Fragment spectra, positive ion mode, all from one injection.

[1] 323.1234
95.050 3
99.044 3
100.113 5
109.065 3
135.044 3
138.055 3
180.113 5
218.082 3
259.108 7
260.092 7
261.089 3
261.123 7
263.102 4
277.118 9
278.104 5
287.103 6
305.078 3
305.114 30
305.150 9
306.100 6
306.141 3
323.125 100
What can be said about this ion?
Ion formula C15H19N2O6+; adduct and structure open. Confidence 0.98. RT 59 s.
Annotated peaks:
- 323.125 = precursor
- 305.114 = C15H17N2O5+ loss of H2O
- 287.103 = C15H15N2O4+ loss of 2 H2O
- 277.118 = C14H17N2O4+ loss of CH2O2
- 263.102 = C13H15N2O4+ loss of C2H4O2
- 261.123 = C14H17N2O3+ loss of CH2O3
- 260.092 = C14H14NO4+ loss of CH5NO2
- 259.108 = C14H15N2O3+ loss of CH2O2 + H2O
- 218.082 = C12H12NO3+ loss of C3H7NO3
- 138.055 = C7H8NO2+ loss of C8H11NO4
- 135.044 = C8H7O2+ loss of C7H12N2O4
- 109.065 = C7H9O+
- 100.113 = C6H14N+
- 99.044 = C5H7O2+
- 95.050 = C6H7O+

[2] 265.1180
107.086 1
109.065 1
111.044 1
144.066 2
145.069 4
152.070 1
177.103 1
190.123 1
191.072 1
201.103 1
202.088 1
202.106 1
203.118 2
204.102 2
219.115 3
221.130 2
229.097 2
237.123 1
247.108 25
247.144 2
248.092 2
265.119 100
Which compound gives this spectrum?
Ion formula C13H17N2O4+; adduct and structure open. Confidence 1.00. RT 72 s.
Annotated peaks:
- 265.119 = precursor
- 248.092 = C13H14NO4+ loss of NH3
- 247.108 = C13H15N2O3+ loss of H2O
- 237.123 = C12H17N2O3+ loss of CO
- 229.097 = C13H13N2O2+ loss of 2 H2O
- 221.130 = C12H17N2O2+ loss of CO2
- 204.102 = C12H14NO2+ loss of CH3NO2
- 203.118 = C12H15N2O+ loss of CH2O3
- 201.103 = C12H13N2O+ loss of CH2O2 + H2O
- 190.123 = C12H16NO+ loss of CHNO3
- 177.103 = C10H13N2O+ loss of C3H4O3
- 152.070 = C8H10NO2+ loss of C5H7NO2
- 144.066 = C6H10NO3+ loss of C7H7NO
- 111.044 = C6H7O2+ loss of C7H10N2O2
- 109.065 = C7H9O+ loss of C6H8N2O3
- 107.086 = C8H11+ loss of C5H6N2O4

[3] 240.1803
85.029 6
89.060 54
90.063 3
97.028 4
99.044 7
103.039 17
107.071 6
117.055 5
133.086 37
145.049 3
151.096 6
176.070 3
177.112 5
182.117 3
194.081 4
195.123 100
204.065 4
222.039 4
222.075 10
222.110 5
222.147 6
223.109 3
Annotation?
Ion C10H26NO5+, likely [M+NH4]+ of C10H22O5; structure open. Class: Organooxygen compounds. Confidence 0.92. RT 70 s.
Annotated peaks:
- 195.123 = C8H19O5+ loss of C2H7N
- 177.112 = C8H17O4+ loss of C2H9NO
- 151.096 = C6H15O4+ loss of C4H11NO
- 117.055 = C5H9O3+ loss of C5H17NO2
- 107.071 = C4H11O3+ loss of C6H15NO2
- 103.039 = C4H7O3+ loss of C6H19NO2
- 99.044 = C5H7O2+ loss of C5H19NO3
- 89.060 = C4H9O2+ loss of C6H17NO3
- 85.029 = C4H5O2+ loss of C6H21NO3
Candidates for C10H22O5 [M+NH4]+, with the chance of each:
- 3,6,9,12-Tetraoxatetradecan-1-ol, CCOCCOCCOCCOCCO 0.43
- none of these 0.57

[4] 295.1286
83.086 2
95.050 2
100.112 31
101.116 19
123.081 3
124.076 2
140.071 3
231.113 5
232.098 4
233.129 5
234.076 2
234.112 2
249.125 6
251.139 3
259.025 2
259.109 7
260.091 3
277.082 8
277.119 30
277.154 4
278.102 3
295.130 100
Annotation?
Ion formula C14H19N2O5+; adduct and structure open. Confidence 1.00. RT 68 s.
Annotated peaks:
- 295.130 = precursor
- 278.102 = C14H16NO5+ loss of NH3
- 277.119 = C14H17N2O4+ loss of H2O
- 259.109 = C14H15N2O3+ loss of 2 H2O
- 251.139 = C13H19N2O3+ loss of CO2
- 249.125 = C13H17N2O3+ loss of CH2O2
- 234.112 = C13H16NO3+ loss of CH3NO2
- 234.076 = C12H12NO4+ loss of C2H7NO
- 233.129 = C13H17N2O2+ loss of CH2O3
- 232.098 = C13H14NO3+ loss of CH5NO2
- 231.113 = C13H15N2O2+ loss of CH2O2 + H2O
- 140.071 = C7H10NO2+ loss of C7H9NO3
- 124.076 = C7H10NO+ loss of C7H9NO4
- 123.081 = C8H11O+ loss of C6H8N2O4
- 100.112 = C6H14N+ loss of C8H5NO5
- 95.050 = C6H7O+
- 83.086 = C6H11+

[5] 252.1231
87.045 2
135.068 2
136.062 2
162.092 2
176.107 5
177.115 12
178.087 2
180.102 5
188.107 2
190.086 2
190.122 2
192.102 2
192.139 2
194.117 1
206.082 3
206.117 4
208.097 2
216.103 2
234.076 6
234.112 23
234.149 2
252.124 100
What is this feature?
Ion formula C13H18NO4+; adduct and structure open. Confidence 1.00. RT 59 s.
Annotated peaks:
- 252.124 = precursor
- 234.112 = C13H16NO3+ loss of H2O
- 216.103 = C13H14NO2+ loss of 2 H2O
- 208.097 = C11H14NO3+ loss of C2H4O
- 206.082 = C11H12NO3+ loss of C2H6O
- 194.117 = C11H16NO2+ loss of C2H2O2
- 192.102 = C11H14NO2+ loss of C2H4O2
- 190.122 = C12H16NO+ loss of CH2O3
- 190.086 = C11H12NO2+ loss of C2H6O2
- 188.107 = C12H14NO+ loss of CH2O2 + H2O
- 180.102 = C10H14NO2+ loss of C3H4O2
- 178.087 = C10H12NO2+ loss of C3H6O2
- 177.115 = C11H15NO+•
- 176.107 = C11H14NO+ loss of C2H4O3
- 162.092 = C10H12NO+ loss of C3H6O3
- 87.045 = C4H7O2+ loss of C9H11NO2

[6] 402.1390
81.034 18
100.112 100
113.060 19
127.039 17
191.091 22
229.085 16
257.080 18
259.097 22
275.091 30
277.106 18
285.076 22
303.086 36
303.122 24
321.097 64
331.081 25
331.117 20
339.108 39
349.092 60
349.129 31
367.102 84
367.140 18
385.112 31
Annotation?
Ion formula C17H24NO10+; adduct and structure open. Confidence 1.00. RT 71 s.
Annotated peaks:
- 367.102 = C17H19O9+ loss of H2O + NH3
- 349.092 = C17H17O8+ loss of 2 H2O + NH3
- 339.108 = C16H19O8+ loss of CH5NO2
- 331.081 = C17H15O7+ loss of H9NO3
- 321.097 = C16H17O7+ loss of CH7NO3
- 303.086 = C16H15O6+ loss of CH9NO4
- 285.076 = C16H13O5+ loss of CH11NO5
- 275.091 = C15H15O5+ loss of C2H9NO5
- 259.097 = C15H15O4+ loss of C2H9NO6
- 229.085 = C14H13O3+ loss of C3H11NO7
- 191.091 = C8H15O5+
- 127.039 = C6H7O3+
- 113.060 = C6H9O2+
- 81.034 = C5H5O+

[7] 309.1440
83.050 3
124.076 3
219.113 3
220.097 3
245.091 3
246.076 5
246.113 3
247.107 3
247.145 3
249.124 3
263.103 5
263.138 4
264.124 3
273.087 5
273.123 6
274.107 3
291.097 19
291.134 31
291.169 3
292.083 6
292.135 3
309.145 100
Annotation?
Ion formula C15H21N2O5+; adduct and structure open. Confidence 0.99. RT 92 s.
Annotated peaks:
- 309.145 = precursor
- 291.134 = C15H19N2O4+ loss of H2O
- 274.107 = C15H16NO4+ loss of H2O + NH3
- 273.123 = C15H17N2O3+ loss of 2 H2O
- 264.124 = C14H18NO4+ loss of CH3NO
- 263.103 = C13H15N2O4+ loss of C2H6O
- 249.124 = C13H17N2O3+ loss of C2H4O2
- 247.145 = C14H19N2O2+ loss of CH2O3
- 247.107 = C13H15N2O3+ loss of C2H6O2
- 246.113 = C14H16NO3+ loss of CH5NO2
- 246.076 = C13H12NO4+ loss of C2H9NO
- 220.097 = C12H14NO3+ loss of C3H7NO2
- 219.113 = C12H15N2O2+ loss of C3H6O3
- 124.076 = C7H10NO+ loss of C8H11NO4
- 83.050 = C5H7O+

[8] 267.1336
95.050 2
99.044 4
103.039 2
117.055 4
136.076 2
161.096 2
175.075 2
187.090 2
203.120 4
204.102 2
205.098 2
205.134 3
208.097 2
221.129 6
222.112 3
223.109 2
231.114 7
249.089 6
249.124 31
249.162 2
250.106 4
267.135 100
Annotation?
Ion formula C13H19N2O4+; adduct and structure open. Confidence 0.95. RT 86 s.
Annotated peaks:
- 267.135 = precursor
- 249.124 = C13H17N2O3+ loss of H2O
- 231.114 = C13H15N2O2+ loss of 2 H2O
- 223.109 = C11H15N2O3+ loss of C2H4O
- 222.112 = C12H16NO3+ loss of CH3NO
- 221.129 = C12H17N2O2+ loss of CH2O2
- 208.097 = C11H14NO3+ loss of C2H5NO
- 205.134 = C12H17N2O+ loss of CH2O3
- 205.098 = C11H13N2O2+ loss of C2H6O2
- 204.102 = C12H14NO2+ loss of CH5NO2
- 175.075 = C11H11O2+ loss of C2H8N2O2
- 161.096 = C11H13O+ loss of C2H6N2O3
- 136.076 = C8H10NO+ loss of C5H9NO3
- 117.055 = C5H9O3+ loss of C8H10N2O
- 103.039 = C4H7O3+ loss of C9H12N2O
- 99.044 = C5H7O2+ loss of C8H12N2O2
- 95.050 = C6H7O+ loss of C7H12N2O3

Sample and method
Source given for the study: environmental samples
Acquired on: Q Exactive
Preparation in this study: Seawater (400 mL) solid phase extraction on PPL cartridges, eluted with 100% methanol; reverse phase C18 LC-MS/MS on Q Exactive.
Run details: setting: reef; extract: solid phase extraction (PPL), methanol elution; material: seawater dissolved organic matter; depth (m): 10; method: C18 reverse phase, Q Exactive
Project: DOM samples from Aruba 2019
